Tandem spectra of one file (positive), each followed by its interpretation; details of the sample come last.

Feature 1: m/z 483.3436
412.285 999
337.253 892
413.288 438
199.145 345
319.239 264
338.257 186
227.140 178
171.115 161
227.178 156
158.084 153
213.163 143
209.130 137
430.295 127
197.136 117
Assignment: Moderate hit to glycocholic acid, C1CC2(C)C(CC1O)CC(O)C1C2CC(O)C2(C)C(C(C)CCC(=O)NCC(=O)O)CCC12; C26H43NO6 as [M+NH4]+. The formula is firmer than the structure. It comes off at 5.0 min.
Peaks: 430.295: C26H40NO4+ loss of 2 H2O + NH3; 412.285: C26H38NO3+ loss of H9NO3; 337.253: C24H33O+ loss of C2H14N2O5; 319.239: C19H31N2O2+ loss of C7H16O4; 227.178: C17H23+; 213.163: C16H21+; 158.084: C10H10N2+•

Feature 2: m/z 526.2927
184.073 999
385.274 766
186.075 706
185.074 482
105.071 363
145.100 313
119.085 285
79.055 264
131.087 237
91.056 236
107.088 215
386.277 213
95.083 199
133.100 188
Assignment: The ion is C27H45NO7P+. Likely class: Glycerophospholipids. Estimated probability 0.99. It comes off at 6.3 min.
Peaks: 385.274: C25H37O3+ loss of C2H8NO4P; 186.075: C8H12NO4+; 145.100: C11H13+; 133.100: C10H13+; 119.085: C9H11+; 105.071: C8H9+; 79.055: C6H7+

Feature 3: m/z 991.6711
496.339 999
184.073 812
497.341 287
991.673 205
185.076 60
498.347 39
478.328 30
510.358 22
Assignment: The ion is C48H101N2O14P2+. Likely class: Glycerophospholipids. Estimated probability 0.98. It comes off at 6.6 min.
Peaks: 991.673: precursor; 496.339: C24H51NO7P+

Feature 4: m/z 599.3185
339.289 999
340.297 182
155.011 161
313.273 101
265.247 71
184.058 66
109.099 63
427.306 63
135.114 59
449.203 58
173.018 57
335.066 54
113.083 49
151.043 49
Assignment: Likely formula C27H51O12P ([M+H]+, ion C27H52O12P+). Likely class: Glycerophospholipids. Estimated probability 0.92. It comes off at 6.6 min.
Peaks: 427.306: C24H43O6+ loss of C3H9O6P; 339.289: C21H39O3+; 313.273: C19H37O3+; 155.011: C3H8O5P+

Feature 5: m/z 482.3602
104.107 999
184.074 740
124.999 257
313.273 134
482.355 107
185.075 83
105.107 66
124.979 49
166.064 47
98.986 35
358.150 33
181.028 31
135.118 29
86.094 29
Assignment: Level 3: C24H52NO6P | [M+H]+ | LPC O-16:0 or isomer. (ether lysophosphatidylcholine). It comes off at 6.9 min.
Peaks: 482.355: precursor; 124.999: C2H6O4P+; 104.107: C5H14NO+

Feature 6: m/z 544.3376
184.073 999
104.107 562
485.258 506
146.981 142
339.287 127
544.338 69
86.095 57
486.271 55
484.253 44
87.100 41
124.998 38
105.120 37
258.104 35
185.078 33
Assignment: The ion is C26H52NNaO7P+. Likely class: Glycerophospholipids. Estimated probability 1.00. It comes off at 6.9 min.
Peaks: 544.338: precursor; 339.287: C19H40NaO3+; 146.981: C2H5NaO4P+; 104.107: C5H14NO+

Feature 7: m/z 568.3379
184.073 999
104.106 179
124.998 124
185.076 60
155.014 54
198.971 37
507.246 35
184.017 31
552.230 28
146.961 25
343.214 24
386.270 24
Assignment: LPC 22:6, C30H50NO7P, [M+H]+; lysophosphatidylcholine by its class-specific fragments. It comes off at 6.9 min.
Peaks: 104.106: C5H14NO+

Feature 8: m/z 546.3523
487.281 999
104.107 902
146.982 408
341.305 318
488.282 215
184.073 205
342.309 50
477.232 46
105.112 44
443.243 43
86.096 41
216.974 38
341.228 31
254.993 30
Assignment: C26H54NO7P, [M+Na]+: LPC 18:0 or an isomer (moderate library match). Compound class: lysophosphatidylcholine. It comes off at 7.4 min.
Peaks: 487.281: C23H45NaO7P+ loss of C3H9N; 341.305: C21H41O3+; 146.982: C2H5NaO4P+; 104.107: C5H14NO+

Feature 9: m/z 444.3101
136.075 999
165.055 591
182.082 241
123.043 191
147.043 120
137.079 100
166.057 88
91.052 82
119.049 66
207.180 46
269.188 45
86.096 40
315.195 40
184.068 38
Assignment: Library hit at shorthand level: FA 18:2 amide of tyrosine | C27H41NO4 | [M+H]+. Belongs to N-acyl amide. It comes off at 7.5 min.
Peaks: 182.082: C9H12NO3+; 165.055: C9H9O3+; 136.075: C8H10NO+; 119.049: C8H7O+

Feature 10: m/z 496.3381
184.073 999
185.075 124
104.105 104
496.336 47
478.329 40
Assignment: The ion is C24H51NO7P+. Estimated probability 0.99. It comes off at 7.7 min.
Peaks: 496.336: precursor; 478.329: C24H49NO6P+ loss of H2O

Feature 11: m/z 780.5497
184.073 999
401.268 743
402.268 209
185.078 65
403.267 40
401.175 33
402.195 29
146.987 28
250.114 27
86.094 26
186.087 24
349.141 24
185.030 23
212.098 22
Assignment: Likely formula C44H78NO8P ([M+H]+, ion C44H79NO8P+). Likely class: Glycerophospholipids. Estimated probability 0.93. It comes off at 7.8 min.
Peaks: 401.268: C25H37O4+

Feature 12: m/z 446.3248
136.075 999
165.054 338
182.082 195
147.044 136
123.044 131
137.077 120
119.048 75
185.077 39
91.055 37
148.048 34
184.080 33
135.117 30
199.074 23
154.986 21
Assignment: The ion is C27H44NO4+. Likely class: Carboxylic acids and derivatives. Estimated probability 1.00. It comes off at 7.9 min.
Peaks: 165.054: C9H9O3+; 147.044: C9H7O2+; 136.075: C8H10NO+; 123.044: C7H7O2+

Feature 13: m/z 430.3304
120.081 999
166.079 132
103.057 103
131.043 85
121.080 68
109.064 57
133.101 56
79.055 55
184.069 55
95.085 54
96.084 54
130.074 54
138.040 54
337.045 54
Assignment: The ion is C27H44NO3+. Estimated probability 0.99. It comes off at 8.7 min.
Peaks: 133.101: C10H13+; 120.081: C8H10N+; 95.085: C7H11+; 79.055: C6H7+

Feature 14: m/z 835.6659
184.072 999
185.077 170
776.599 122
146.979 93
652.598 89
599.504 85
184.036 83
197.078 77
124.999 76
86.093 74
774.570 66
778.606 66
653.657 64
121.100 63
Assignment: The ion is C47H93N2NaO6P+. Likely class: Sphingolipids. Estimated probability 0.95. It comes off at 9.6 min.
Peaks: 778.606: C44H86NNaO6P+ loss of C3H7N; 652.598: C42H79NNaO2+ loss of C5H14NO4P; 124.999: C4HN2O3+

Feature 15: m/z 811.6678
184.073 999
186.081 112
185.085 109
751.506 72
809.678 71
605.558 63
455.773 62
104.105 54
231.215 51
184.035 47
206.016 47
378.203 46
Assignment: Lipid: SM 42:3;O2 (C47H91N2O6P, [M+H]+). It comes off at 11.9 min.
Peaks: 378.203: C17H33NO6P+

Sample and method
Organism: Mus musculus
Mass spectrometer: maXis
Treatment: antibiotics and bile acid gavage
Material: liver
Data set: Antibiotic Mice Liver data
Keywords: Antibiotics, Gavage, Bile acids
MassIVE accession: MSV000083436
